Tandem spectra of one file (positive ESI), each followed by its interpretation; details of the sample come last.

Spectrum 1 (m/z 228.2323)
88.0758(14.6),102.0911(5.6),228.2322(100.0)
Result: Tetradecanamide, CCCCCCCCCCCCCC(N)=O or a close isomer (C14H29NO, [M+H]+). Likely class: Fatty Acyls. Estimated probability 0.91. RT 6.4 min.
Candidates for C14H29NO [M+H]+, with the chance of each: 91% Tetradecanamide, CCCCCCCCCCCCCC(N)=O; 9% something else

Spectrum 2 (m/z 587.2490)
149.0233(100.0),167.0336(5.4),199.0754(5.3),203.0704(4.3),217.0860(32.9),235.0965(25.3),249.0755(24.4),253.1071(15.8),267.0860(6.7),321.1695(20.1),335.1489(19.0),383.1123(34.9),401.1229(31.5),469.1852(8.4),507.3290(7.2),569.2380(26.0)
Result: Tentative composition C31H39O11+. Estimated probability 0.82. RT 5.9 min.

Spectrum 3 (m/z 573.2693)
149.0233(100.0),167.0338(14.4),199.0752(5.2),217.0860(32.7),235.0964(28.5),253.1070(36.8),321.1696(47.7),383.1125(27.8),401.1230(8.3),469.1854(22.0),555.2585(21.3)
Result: Tentative composition C31H41O10+. Estimated probability 0.85. RT 6.0 min.

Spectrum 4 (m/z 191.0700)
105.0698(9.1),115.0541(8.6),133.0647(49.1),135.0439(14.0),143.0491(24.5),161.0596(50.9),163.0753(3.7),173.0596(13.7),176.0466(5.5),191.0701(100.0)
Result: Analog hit: Sinapyl alcohol | COc1cc(C=CCO)cc(OC)c1O | [M+H-H2O]+ | delta -2.0157 | -H2. Ion formula C11H11O3+. The link is tentative. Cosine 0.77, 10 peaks. RT 6.4 min.

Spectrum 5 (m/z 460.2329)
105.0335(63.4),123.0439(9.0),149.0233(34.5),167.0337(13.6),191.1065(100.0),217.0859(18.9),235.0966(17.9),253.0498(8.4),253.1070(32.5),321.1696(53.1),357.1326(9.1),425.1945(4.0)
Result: C25H34NO7+; most likely C25H30O7 as [M+NH4]+. No structure assigned. Estimated probability 0.98. RT 6.2 min.

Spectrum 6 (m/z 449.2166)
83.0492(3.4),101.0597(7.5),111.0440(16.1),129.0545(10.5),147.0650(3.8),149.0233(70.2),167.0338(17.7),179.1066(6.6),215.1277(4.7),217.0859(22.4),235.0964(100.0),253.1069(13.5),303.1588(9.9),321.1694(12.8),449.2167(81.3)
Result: Tentative composition C24H33O8+. Estimated probability 0.83. RT 6.3 min.

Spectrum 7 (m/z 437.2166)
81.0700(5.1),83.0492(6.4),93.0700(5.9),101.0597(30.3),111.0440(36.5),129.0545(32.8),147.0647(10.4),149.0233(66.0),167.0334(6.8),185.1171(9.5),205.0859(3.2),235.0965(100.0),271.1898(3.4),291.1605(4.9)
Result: The ion is C23H33O8+. This ion alone may not settle the call. Estimated probability 0.92. RT 5.9 min.

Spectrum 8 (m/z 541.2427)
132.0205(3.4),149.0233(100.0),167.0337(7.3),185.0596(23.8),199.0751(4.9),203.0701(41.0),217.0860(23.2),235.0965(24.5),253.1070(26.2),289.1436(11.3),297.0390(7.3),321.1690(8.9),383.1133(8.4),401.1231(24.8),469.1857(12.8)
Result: The ion is best explained as C30H37O9+. RT 5.8 min.

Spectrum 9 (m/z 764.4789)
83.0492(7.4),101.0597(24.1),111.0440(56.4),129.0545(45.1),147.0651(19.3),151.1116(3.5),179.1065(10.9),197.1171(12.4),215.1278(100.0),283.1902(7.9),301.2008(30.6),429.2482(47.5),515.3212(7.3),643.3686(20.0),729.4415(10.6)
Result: C38H70NO14+; most likely C38H66O14 as [M+NH4]+. No structure assigned. Estimated probability 0.95. RT 6.3 min.

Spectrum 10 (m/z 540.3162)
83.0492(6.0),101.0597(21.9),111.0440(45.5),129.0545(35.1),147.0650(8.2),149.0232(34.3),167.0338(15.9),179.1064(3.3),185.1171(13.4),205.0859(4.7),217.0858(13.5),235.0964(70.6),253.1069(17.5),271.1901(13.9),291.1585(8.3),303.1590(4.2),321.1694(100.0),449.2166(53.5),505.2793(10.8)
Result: Tentative composition C28H46NO9+. Estimated probability 0.78. RT 6.6 min.

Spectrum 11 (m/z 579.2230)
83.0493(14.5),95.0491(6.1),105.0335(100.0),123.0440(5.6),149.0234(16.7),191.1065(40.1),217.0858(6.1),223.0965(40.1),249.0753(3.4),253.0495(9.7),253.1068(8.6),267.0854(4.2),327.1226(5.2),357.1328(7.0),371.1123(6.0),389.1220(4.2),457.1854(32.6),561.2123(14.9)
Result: Level 4: C32H34O10 | [M+H]+. RT 6.0 min.

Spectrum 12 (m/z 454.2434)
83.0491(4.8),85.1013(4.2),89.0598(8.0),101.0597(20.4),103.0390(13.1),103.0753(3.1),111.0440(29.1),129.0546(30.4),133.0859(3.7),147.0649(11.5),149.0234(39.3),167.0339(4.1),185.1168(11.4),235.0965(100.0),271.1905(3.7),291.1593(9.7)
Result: C23H36NO8+; most likely C23H32O8 as [M+NH4]+. No structure assigned. Estimated probability 0.94. RT 5.9 min.

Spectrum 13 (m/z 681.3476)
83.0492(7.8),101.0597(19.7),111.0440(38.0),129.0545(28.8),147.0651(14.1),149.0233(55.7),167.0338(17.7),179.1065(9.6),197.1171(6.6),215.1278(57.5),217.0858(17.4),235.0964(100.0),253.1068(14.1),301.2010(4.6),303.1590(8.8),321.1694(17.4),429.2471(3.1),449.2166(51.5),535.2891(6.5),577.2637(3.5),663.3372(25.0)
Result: Assigned ions: 235.0964 C13H15O4+, 215.1278 C11H19O4+, 149.0233 C8H5O3+. Ion C35H53O13+; neutral C35H52O13, RDBE 10; structure open. RT 6.0 min.

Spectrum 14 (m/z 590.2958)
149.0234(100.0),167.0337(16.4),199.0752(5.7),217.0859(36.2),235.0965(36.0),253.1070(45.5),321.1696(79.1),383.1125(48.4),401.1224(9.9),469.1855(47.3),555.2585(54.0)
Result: Peaks explained: 555.2585 C31H39O9+, 321.1696 C18H25O5+, 149.0234 C8H5O3+. C31H44NO10+; most likely C31H40O10 as [M+NH4]+. No structure assigned. Estimated probability 0.94. RT 6.0 min.
Candidates for C31H40O10 [M+NH4]+, with the chance of each: 13% CC(C)(CO)COC(=O)c1ccc(C(=O)OCC(C)(C)COC(=O)c2ccc(C(=O)OCC(C)(C)CO)cc2)cc1 (in silico); 87% something else

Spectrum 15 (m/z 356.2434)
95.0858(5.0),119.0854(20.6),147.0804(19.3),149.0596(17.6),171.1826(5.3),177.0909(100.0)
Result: The ion is C19H34NO5+. Estimated probability 1.00. RT 6.4 min.

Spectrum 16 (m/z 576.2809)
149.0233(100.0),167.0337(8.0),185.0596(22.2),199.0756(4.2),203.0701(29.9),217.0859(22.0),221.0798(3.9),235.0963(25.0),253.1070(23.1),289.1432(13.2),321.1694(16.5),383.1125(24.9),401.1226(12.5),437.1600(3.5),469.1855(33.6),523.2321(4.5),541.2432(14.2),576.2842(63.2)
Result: Not annotated. RT 5.8 min.

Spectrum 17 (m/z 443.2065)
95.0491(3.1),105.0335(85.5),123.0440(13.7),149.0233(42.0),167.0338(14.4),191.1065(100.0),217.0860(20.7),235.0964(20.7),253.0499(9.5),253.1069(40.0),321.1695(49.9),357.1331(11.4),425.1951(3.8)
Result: The ion is C25H31O7+. Estimated probability 0.97. RT 6.2 min.

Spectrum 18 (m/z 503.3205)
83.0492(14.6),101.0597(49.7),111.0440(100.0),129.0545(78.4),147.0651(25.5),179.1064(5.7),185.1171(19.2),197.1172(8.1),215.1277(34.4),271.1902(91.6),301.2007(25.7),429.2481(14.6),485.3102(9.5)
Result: C26H47O9+; most likely C26H46O9 as [M+H]+. No structure assigned. Estimated probability 0.91. RT 6.3 min.

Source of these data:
Study organism: Homo sapiens
Mass spectrometer: Q Exactive
Extract: ethanol
Setting: house
Material: surface swab
Project: Homechem LCMS data
Keywords: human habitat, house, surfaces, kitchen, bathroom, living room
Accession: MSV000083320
